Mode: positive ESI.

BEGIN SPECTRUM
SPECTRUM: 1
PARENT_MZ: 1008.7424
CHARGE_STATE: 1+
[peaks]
1) 83.086(4)
2) 85.065(3)
3) 85.101(40) C6H13+
4) 87.044(26) C4H7O2+
5) 89.060(100) C4H9O2+
6) 97.101(6) C7H13+
7) 99.117(5) C7H15+
8) 111.117(5) C8H15+
9) 113.060(5) C6H9O2+
10) 117.091(30) C6H13O2+
11) 129.091(4) C7H13O2+
12) 133.086(33) C6H13O3+
13) 161.117(6) C8H17O3+
14) 175.097(3)
15) 177.113(10) C8H17O4+
16) 213.221(5) C14H29O+
17) 257.248(9) C16H33O2+
END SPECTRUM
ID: Ion C50H106NO18+, likely [M+NH4]+ of C50H102O18; structure open. Eluted at 7.2 min.
Candidates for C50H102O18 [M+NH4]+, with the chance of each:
0.53 CCCCCCCCCCCCCCCCOCCOCCOCCOCCOCCOCCOCCOCCOCCOCCOCCOCCOCCOCCOCCOCCOCCO
0.47 none of these

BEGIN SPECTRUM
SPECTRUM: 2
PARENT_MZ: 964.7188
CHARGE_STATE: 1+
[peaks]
1) 83.086(3)
2) 85.101(39) C6H13+
3) 87.044(26) C4H7O2+
4) 89.060(100) C4H9O2+
5) 97.101(8) C7H13+
6) 99.117(4)
7) 111.117(4)
8) 113.060(3)
9) 117.091(33) C6H13O2+
10) 129.091(5) C7H13O2+
11) 133.086(23) C6H13O3+
12) 161.117(4) C8H17O3+
13) 177.112(9) C8H17O4+
14) 213.223(3)
15) 257.248(8) C16H33O2+
16) 301.274(5) C18H37O3+
END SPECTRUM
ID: Ion C48H102NO17+, likely [M+NH4]+ of C48H98O17; structure open. Eluted at 7.2 min.
Candidates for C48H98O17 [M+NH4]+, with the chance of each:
0.30 CCCCCCCCCCCCCCCCOCCOCCOCCOCCOCCOCCOCCOCCOCCOCCOCCOCCOCCOCCOCCOCCO
0.70 none of these

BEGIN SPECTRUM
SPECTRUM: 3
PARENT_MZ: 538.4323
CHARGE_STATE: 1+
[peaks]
1) 83.086(7) C6H11+
2) 85.101(70) C6H13+
3) 87.044(17) C4H7O2+
4) 89.060(100)
5) 97.065(14) C6H9O+
6) 97.101(15) C7H13+
7) 99.117(8) C7H15+
8) 101.060(16) C5H9O2+
9) 111.117(10) C8H15+
10) 113.133(6) C8H17+
11) 115.076(38) C6H11O2+
12) 117.091(19) C6H13O2+
13) 133.086(23)
14) 177.113(9)
15) 213.222(8) C14H29O+
16) 257.248(11) C16H33O2+
17) 301.274(15) C18H37O3+
18) 538.430(24) C28H60NO8+ precursor
END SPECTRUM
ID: Ion C28H60NO8+, likely [M+NH4]+ of C28H56O8; structure open. Eluted at 7.2 min.

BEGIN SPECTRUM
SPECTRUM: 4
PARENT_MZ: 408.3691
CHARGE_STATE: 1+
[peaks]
1) 85.101(28) C6H13+
2) 87.044(9) C4H7O2+
3) 89.060(100)
4) 97.101(5) C7H13+
5) 131.107(12) C7H15O2+
6) 147.102(4)
7) 257.248(11)
8) 315.289(7) C19H39O3+ (loss of C3H11NO2)
9) 391.343(8) C22H47O5+ (loss of NH3)
END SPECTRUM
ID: Ion C22H50NO5+, likely [M+NH4]+ of C22H46O5; structure open. Eluted at 7.2 min.
Candidates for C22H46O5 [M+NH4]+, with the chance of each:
0.05 CCCCCCCCCCCCOCCOCCOCC(C)OCC(C)O (in silico)
0.05 2-[2-[2-(2-tetradecoxyethoxy)ethoxy]ethoxy]ethanol, CCCCCCCCCCCCCCOCCOCCOCCOCCO
0.90 none of these

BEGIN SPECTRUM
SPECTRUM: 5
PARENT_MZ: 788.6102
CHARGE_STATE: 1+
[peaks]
1) 85.101(46) C6H13+
2) 87.044(19) C4H7O2+
3) 89.060(100) C4H9O2+
4) 97.101(11) C7H13+
5) 99.117(6) C7H15+
6) 111.117(7) C8H15+
7) 115.112(9) C7H15O+
8) 117.091(39) C6H13O2+
9) 131.107(4)
10) 133.086(24) C6H13O3+
11) 161.118(6) C8H17O3+
12) 169.195(4) C12H25+
13) 173.154(17) C10H21O2+
14) 175.133(4) C9H19O3+
15) 177.112(13) C8H17O4+
16) 213.222(5) C14H29O+
17) 257.248(16) C16H33O2+
18) 301.274(8) C18H37O3+
END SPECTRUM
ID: Ion C40H86NO13+, likely [M+NH4]+ of C40H82O13; structure open. Eluted at 7.3 min.

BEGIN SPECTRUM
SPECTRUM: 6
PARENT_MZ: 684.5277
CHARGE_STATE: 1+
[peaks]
1) 83.086(10) C6H11+
2) 85.101(54) C6H13+
3) 87.044(21) C4H7O2+
4) 89.060(100) C4H9O2+
5) 95.086(5) C7H11+
6) 97.065(7) C6H9O+
7) 97.101(13) C7H13+
8) 99.117(6) C7H15+
9) 111.117(6) C8H15+
10) 113.133(6) C8H17+
11) 115.076(15) C6H11O2+
12) 117.091(20) C6H13O2+
13) 133.086(17) C6H13O3+
14) 177.112(10) C8H17O4+
15) 227.201(10) C14H27O2+
16) 257.248(10) C16H33O2+
17) 301.275(6) C18H37O3+
18) 684.533(20) C35H74NO11+ precursor
END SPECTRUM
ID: Ion C35H74NO11+, likely [M+NH4]+ of C35H70O11; structure open. Eluted at 7.3 min.
Candidates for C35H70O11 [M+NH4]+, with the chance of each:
0.44 C=CCOCCOCCOCCOCCOCCOCCOCCOCCOCCOCCOCCCCCCCCCCCC
0.05 CCCCCCCCCCCCOCCOCCOCCOCCOCCOCCOCCOCCOCCOC1CCCCO1
0.04 CCCCCCCCCCCCOCCOCCOCCOCCOCCOCCOCCOCCOCCC(=O)OC(C)(C)C
0.47 none of these

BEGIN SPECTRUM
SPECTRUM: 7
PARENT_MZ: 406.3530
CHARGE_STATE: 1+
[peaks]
1) 83.086(4)
2) 85.101(28) C6H13+
3) 87.044(15) C4H7O2+
4) 89.060(100)
5) 97.065(7) C6H9O+
6) 97.102(5) C7H13+
7) 99.117(3)
8) 101.060(13) C5H9O2+
9) 111.117(4)
10) 115.076(15) C6H11O2+
11) 131.107(13) C7H15O2+
12) 147.102(3)
13) 257.248(13) C16H33O2+
14) 315.291(9) C19H39O3+ (loss of C3H9NO2)
15) 389.327(3)
END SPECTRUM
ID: Ion C22H48NO5+, likely [M+NH4]+ of C22H44O5; structure open. Eluted at 7.4 min.

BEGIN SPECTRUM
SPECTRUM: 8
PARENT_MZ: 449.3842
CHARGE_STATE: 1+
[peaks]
1) 83.086(3)
2) 85.101(26) C6H13+
3) 87.044(12) C4H7O2+
4) 89.060(100)
5) 97.101(5) C7H13+
6) 131.107(11) C7H15O2+
7) 257.248(5) C16H33O2+
8) 315.289(4)
END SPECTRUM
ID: Ion C25H53O6+, likely [M+H]+ of C25H52O6; structure open. Eluted at 7.5 min.

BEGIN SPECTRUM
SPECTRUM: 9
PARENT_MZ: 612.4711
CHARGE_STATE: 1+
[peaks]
1) 83.086(4) C6H11+
2) 85.101(39) C6H13+
3) 87.044(13) C4H7O2+
4) 89.060(100) C4H9O2+
5) 97.101(7) C7H13+
6) 99.117(5) C7H15+
7) 111.117(5) C8H15+
8) 117.091(12) C6H13O2+
9) 131.107(9)
10) 133.086(8) C6H13O3+
11) 169.195(3) C12H25+
12) 177.112(11) C8H17O4+
13) 257.248(22) C16H33O2+
14) 301.274(5) C18H37O3+
END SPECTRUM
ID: Level 3: related to the [M+NH4]+ ion of Polidocanol, CCCCCCCCCCCCOCCOCCOCCOCCOCCOCCOCCOCCOCCO, with +C (+12.0000 Da). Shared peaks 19, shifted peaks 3. So [M+NH4]+ of C31H62O10. Treat the relationship as a lead only. Eluted at 7.5 min.

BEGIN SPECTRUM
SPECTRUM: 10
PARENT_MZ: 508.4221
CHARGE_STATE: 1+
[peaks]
1) 83.086(9) C6H11+
2) 85.101(100) C6H13+
3) 87.044(16) C4H7O2+
4) 87.081(11) C5H11O+
5) 89.060(75)
6) 97.101(21) C7H13+
7) 99.117(13) C7H15+
8) 111.117(17) C8H15+
9) 113.133(10) C8H17+
10) 115.075(21) C6H11O2+
11) 117.091(15) C6H13O2+
12) 133.086(11)
13) 169.196(10) C12H25+
14) 175.133(9) C9H19O3+
15) 213.222(13) C14H29O+
16) 257.248(9) C16H33O2+
17) 301.274(34) C18H37O3+
18) 508.423(16) C27H58NO7+ precursor
END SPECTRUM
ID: Formula C27H54O7 ([M+NH4]+), rings plus double bonds: 1. No structure assigned. Eluted at 7.6 min.

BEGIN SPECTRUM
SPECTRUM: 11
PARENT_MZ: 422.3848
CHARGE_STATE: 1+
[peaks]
1) 83.086(11) C6H11+
2) 85.101(100) C6H13+
3) 87.081(39) C5H11O+
4) 89.060(22)
5) 97.101(17) C7H13+
6) 99.117(14) C7H15+
7) 103.075(41) C5H11O2+
8) 111.117(15) C8H15+
9) 113.132(9) C8H17+
10) 117.091(8) C6H13O2+
11) 125.133(4)
12) 127.148(4)
13) 133.086(8)
14) 169.195(10) C12H25+
15) 213.222(8) C14H29O+
16) 271.264(39)
17) 329.306(12) C20H41O3+ (loss of C3H11NO2)
18) 405.358(21) C23H49O5+ (loss of NH3)
END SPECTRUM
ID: Ion C23H52NO5+, likely [M+NH4]+ of C23H48O5; structure open. Likely class: Organooxygen compounds. Eluted at 7.6 min.
Candidates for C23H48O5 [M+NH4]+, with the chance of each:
0.17 CCCCCCCCCCCCOCCOCC(C)OCC(C)OCC(C)O (in silico)
0.83 none of these

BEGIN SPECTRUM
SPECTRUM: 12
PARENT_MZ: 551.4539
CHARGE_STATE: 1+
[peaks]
1) 83.086(8) C6H11+
2) 85.101(100) C6H13+
3) 87.044(13) C4H7O2+
4) 87.081(10) C5H11O+
5) 89.060(63)
6) 97.101(17) C7H13+
7) 99.117(15) C7H15+
8) 111.117(12) C8H15+
9) 113.133(10) C8H17+
10) 117.091(17) C6H13O2+
11) 127.148(3)
12) 131.070(3)
13) 133.086(9)
14) 169.196(10) C12H25+
15) 175.132(4) C9H19O3+
16) 191.128(3)
17) 213.221(8) C14H29O+
18) 301.275(11) C18H37O3+
END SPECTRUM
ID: Ion C30H63O8+, likely [M+H]+ of C30H62O8; structure open. Likely class: Organooxygen compounds. Eluted at 7.7 min.

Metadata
Species named by the depositors: Homo sapiens
Instrument: Q Exactive
Setting: house
Material: surface swab
Extract: ethanol
Study: Homechem LCMS data
